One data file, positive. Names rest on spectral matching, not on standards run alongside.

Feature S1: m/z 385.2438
{"mzs": [70.0649, 86.0963, 110.0714, 127.0866, 155.0815, 169.1334, 171.1125, 215.1389, 216.1420, 268.1658, 272.1603, 273.1635, 339.2388, 385.2442], "intensities": [34, 11, 2, 27, 15, 3, 2, 100, 10, 3, 21, 3, 3, 28], "ann": ["C4H8N+", "C5H12N+", "", "C6H11N2O+", "C7H11N2O2+", "", "", "C10H19N2O3+", "", "", "C12H22N3O4+", "", "", "precursor"]}
Best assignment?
Ion C18H33N4O5+, likely [M+H]+ of C18H32N4O5; structure open. Estimated probability 1.00. It comes off at 2.6 min.
Ranked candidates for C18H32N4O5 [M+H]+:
- CC(C)CC(N)C(=O)NCC(=O)N1CCCC1C(=O)NC(C(=O)O)C(C)C (in silico) (11%)
- CCC(C)C(N)C(=O)NCC(=O)N1CCCC1C(=O)NC(C(=O)O)C(C)C (in silico) (9%)
- not listed (80%)

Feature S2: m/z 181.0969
{"mzs": [70.0647, 84.0439, 115.0540, 125.0705, 153.1010, 155.1184, 181.0969], "intensities": [12, 4, 9, 27, 3, 5, 100], "ann": ["C4H8N+", "C4H6NO+", "", "C6H9N2O+", "", "", "precursor"]}
Best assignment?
Composition C9H13N2O2+; not identified further. Estimated probability 1.00. It comes off at 2.7 min.

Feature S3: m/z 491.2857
{"mzs": [70.0646, 72.0804, 120.0806, 136.0752, 137.0785, 229.1541, 230.1575, 235.1438, 245.1140, 263.1385, 279.1333, 369.2047, 489.2666, 491.2835], "intensities": [28, 3, 3, 25, 2, 100, 12, 5, 5, 12, 5, 3, 3, 3], "ann": ["C4H8N+", "", "", "C8H10NO+", "", "", "", "C13H19N2O2+", "C10H17N2O5+", "C14H19N2O3+", "C14H19N2O4+", "", "", "precursor"]}
Identity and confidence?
Ion C25H39N4O6+, likely [M+H]+ of C25H38N4O6; structure open. Estimated probability 0.98. It comes off at 2.7 min.
Ranked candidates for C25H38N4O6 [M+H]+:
- tyrosyl-l-valyl-l-prolyl-l-leucine, CC(C)CC(NC(=O)C1CCCN1C(=O)C(NC(=O)C(N)Cc1ccc(O)cc1)C(C)C)C(=O)O (14%)
- CCC(C)C(NC(=O)C1CCCN1C(=O)C(NC(=O)C(N)Cc1ccc(O)cc1)C(C)C)C(=O)O (in silico) (4%)
- not listed (82%)

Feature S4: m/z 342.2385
{"mzs": [70.0648, 84.0805, 86.0960, 110.0708, 183.1488, 211.1442, 227.1752, 229.1544, 230.1572, 342.2386], "intensities": [58, 3, 34, 6, 16, 23, 3, 100, 16, 52], "ann": ["C4H8N+", "C5H10N+", "C5H12N+", "", "", "C11H19N2O2+", "", "", "", "precursor"]}
What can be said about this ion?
Putatively diprotin A (C17H31N3O4, [M+H]+): CCC(C)C(N)C(=O)N1CCCC1C(=O)NC(C(=O)O)C(C)CC Stereochemistry is not determined. It comes off at 2.7 min.

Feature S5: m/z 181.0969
{"mzs": [70.0644, 84.0437, 115.0537, 125.0707, 142.0649, 153.1016, 155.1180, 168.0678, 181.0970], "intensities": [10, 4, 18, 29, 5, 4, 6, 5, 100], "ann": ["C4H8N+", "C4H6NO+", "", "C6H9N2O+", "", "C8H13N2O+", "", "", "precursor"]}
Which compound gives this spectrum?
Composition C9H13N2O2+; not identified further. Estimated probability 1.00. It comes off at 2.7 min.

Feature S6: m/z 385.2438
{"mzs": [70.0648, 86.0961, 110.0712, 127.0862, 155.0812, 169.1334, 215.1385, 216.1416, 268.1652, 272.1598, 273.1630, 339.2388, 385.2437], "intensities": [35, 12, 2, 28, 16, 3, 100, 10, 4, 21, 3, 3, 27], "ann": ["C4H8N+", "C5H12N+", "", "C6H11N2O+", "C7H11N2O2+", "", "C10H19N2O3+", "", "", "C12H22N3O4+", "", "", "precursor"]}
Identity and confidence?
Ion C18H33N4O5+, likely [M+H]+ of C18H32N4O5; structure open. Estimated probability 1.00. It comes off at 2.6 min.
Ranked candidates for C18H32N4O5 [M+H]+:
- CC(C)CC(N)C(=O)NCC(=O)N1CCCC1C(=O)NC(C(=O)O)C(C)C (in silico) (11%)
- CCC(C)C(N)C(=O)NCC(=O)N1CCCC1C(=O)NC(C(=O)O)C(C)C (in silico) (9%)
- not listed (80%)

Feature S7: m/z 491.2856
{"mzs": [70.0648, 72.0807, 136.0755, 229.1544, 230.1575, 235.1444, 245.1139, 263.1385, 279.1338, 369.2057, 489.2681, 491.2863], "intensities": [27, 3, 25, 100, 11, 5, 5, 11, 4, 2, 3, 3], "ann": ["C4H8N+", "", "C8H10NO+", "", "", "C13H19N2O2+", "C10H17N2O5+", "C14H19N2O3+", "C14H19N2O4+", "", "", "precursor"]}
What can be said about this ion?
Ion C25H39N4O6+, likely [M+H]+ of C25H38N4O6; structure open. Estimated probability 0.98. It comes off at 2.7 min.
Ranked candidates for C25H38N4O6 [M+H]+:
- tyrosyl-l-valyl-l-prolyl-l-leucine, CC(C)CC(NC(=O)C1CCCN1C(=O)C(NC(=O)C(N)Cc1ccc(O)cc1)C(C)C)C(=O)O (14%)
- CCC(C)C(NC(=O)C1CCCN1C(=O)C(NC(=O)C(N)Cc1ccc(O)cc1)C(C)C)C(=O)O (in silico) (4%)
- not listed (82%)

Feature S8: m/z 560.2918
{"mzs": [70.0647, 86.0961, 129.1019, 140.0700, 185.0920, 203.1019, 217.1178, 218.1210, 229.1542, 231.0973, 302.1495, 330.2010, 344.1810, 560.2901], "intensities": [20, 8, 3, 2, 4, 29, 100, 9, 13, 19, 4, 7, 8, 15], "ann": ["C4H8N+", "C5H12N+", "", "", "", "C8H15N2O4+", "C9H17N2O4+", "", "", "C9H15N2O5+", "", "C15H28N3O5+", "C15H26N3O6+", "precursor"]}
Best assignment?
Ion C24H42N5O10+, likely [M+H]+ of C24H41N5O10; structure open. Estimated probability 0.96. It comes off at 2.6 min.
Ranked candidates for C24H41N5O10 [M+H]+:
- CCC(C)C(NC(=O)C(CCC(=O)O)NC(=O)C(N)C(C)O)C(=O)N1CCCC1C(=O)NC(C(=O)O)C(C)O (in silico) (12%)
- CC(C)CC(NC(=O)C(CCC(=O)O)NC(=O)C(N)C(C)O)C(=O)N1CCCC1C(=O)NC(C(=O)O)C(C)O (in silico) (7%)
- not listed (81%)

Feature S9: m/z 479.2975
{"mzs": [70.0648, 110.0709, 138.0666, 178.1336, 179.1372, 210.0792, 223.1554, 224.1575, 229.1545, 251.1501, 252.1533, 369.2041, 377.2031, 479.2969], "intensities": [17, 100, 8, 48, 8, 8, 65, 7, 24, 92, 12, 8, 10, 61], "ann": ["C4H8N+", "C5H8N3+", "C6H8N3O+", "C10H16N3+", "", "", "C11H19N4O+", "", "", "C12H19N4O2+", "", "", "", "precursor"]}
Best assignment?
Ion C23H39N6O5+, likely [M+H]+ of C23H38N6O5; structure open. Likely class: Polypeptides. Estimated probability 0.97. It comes off at 2.6 min.
Ranked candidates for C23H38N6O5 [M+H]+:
- CC(C)CC(NC(=O)C1CCCN1C(=O)C(CC(C)C)NC(=O)C(N)Cc1cnc[nH]1)C(=O)O (in silico) (8%)
- CCC(C)C(NC(=O)C1CCCN1C(=O)C(NC(=O)C(N)Cc1cnc[nH]1)C(C)CC)C(=O)O (in silico) (3%)
- CCC(C)C(NC(=O)C1CCCN1C(=O)C(CC(C)C)NC(=O)C(N)Cc1cnc[nH]1)C(=O)O (in silico) (3%)
- CCC(C)C(NC(=O)C(N)Cc1cnc[nH]1)C(=O)N1CCCC1C(=O)NC(CC(C)C)C(=O)O (in silico) (3%)
- not listed (83%)

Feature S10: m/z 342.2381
{"mzs": [70.0648, 71.0681, 86.0963, 98.0597, 110.0707, 116.0701, 129.1023, 183.1488, 199.1804, 211.1432, 229.1543, 230.1579, 342.2384], "intensities": [66, 3, 32, 4, 6, 4, 4, 14, 5, 21, 100, 13, 51], "ann": ["C4H8N+", "", "C5H12N+", "C5H8NO+", "", "C5H10NO2+", "C6H13N2O+", "", "", "C11H19N2O2+", "", "", "precursor"]}
What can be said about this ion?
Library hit: diprotin A; C17H31N3O4; [M+H]+; CCC(C)C(N)C(=O)N1CCCC1C(=O)NC(C(=O)O)C(C)CC. Isomers are not excluded. It comes off at 2.7 min.

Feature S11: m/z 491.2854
{"mzs": [70.0649, 72.0803, 120.0805, 136.0756, 229.1541, 230.1579, 235.1435, 245.1131, 263.1385, 279.1343, 369.2045, 377.2023, 489.2699, 491.2849], "intensities": [31, 3, 3, 26, 100, 11, 5, 5, 12, 6, 3, 4, 3, 3], "ann": ["C4H8N+", "", "", "C8H10NO+", "", "", "C13H19N2O2+", "C10H17N2O5+", "C14H19N2O3+", "C14H19N2O4+", "", "", "", "precursor"]}
What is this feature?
Ion C25H39N4O6+, likely [M+H]+ of C25H38N4O6; structure open. Estimated probability 0.98. It comes off at 2.7 min.
Ranked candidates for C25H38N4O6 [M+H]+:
- tyrosyl-l-valyl-l-prolyl-l-leucine, CC(C)CC(NC(=O)C1CCCN1C(=O)C(NC(=O)C(N)Cc1ccc(O)cc1)C(C)C)C(=O)O (14%)
- CCC(C)C(NC(=O)C1CCCN1C(=O)C(NC(=O)C(N)Cc1ccc(O)cc1)C(C)C)C(=O)O (in silico) (4%)
- not listed (82%)

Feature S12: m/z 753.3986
{"mzs": [70.0646, 86.0600, 88.0755, 105.1018, 113.0714, 114.0548, 131.0812, 244.0925, 245.1608, 263.1713, 273.1814, 350.2040, 481.2242, 753.3972], "intensities": [6, 12, 7, 17, 4, 5, 12, 4, 4, 12, 4, 9, 11, 100], "ann": ["C4H8N+", "C4H8NO+", "C4H10NO+", "C4H13N2O+", "C5H9N2O+", "C5H8NO2+", "C5H11N2O2+", "C9H14N3O5+", "C10H21N4O3+", "C10H23N4O4+", "C13H25N2O4+", "", "C16H37N2O14+", "precursor"]}
Which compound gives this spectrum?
Level 4: C29H60N4O18 | [M+H]+. It comes off at 2.6 min.

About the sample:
Organism: Burkholderia
Mass spectrometer: impact
Sample: time: 24 h; strain: Burkholderia cenocepacia K56-2; extract: solid-phase extraction; medium: LB
Title: Burkholderia trimethoprim LB
Repository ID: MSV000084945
